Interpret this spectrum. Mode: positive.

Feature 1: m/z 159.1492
60.082 255 <C3H10N+ loss of C5H9NO>
72.045 63 <C3H6NO+ loss of C5H13N>
72.081 351 <C4H10N+ loss of C4H9NO>
83.050 609 <C5H7O+ loss of C3H12N2>
84.081 177 <C5H10N+ loss of C3H9NO>
90.977 237
100.076 999 <C5H10NO+ loss of C3H9N>
102.092 100 <C5H12NO+ loss of C3H7N>
144.102 82
159.149 271 <C8H19N2O+ precursor>
Result: Composition C8H19N2O+; not identified further. (p = 1.00). Elutes at 0.2 min.

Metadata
Source: Homo sapiens
MS platform: Q Exactive
Study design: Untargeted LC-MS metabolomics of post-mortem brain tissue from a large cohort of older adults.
Run details: material: brain tissue
Project: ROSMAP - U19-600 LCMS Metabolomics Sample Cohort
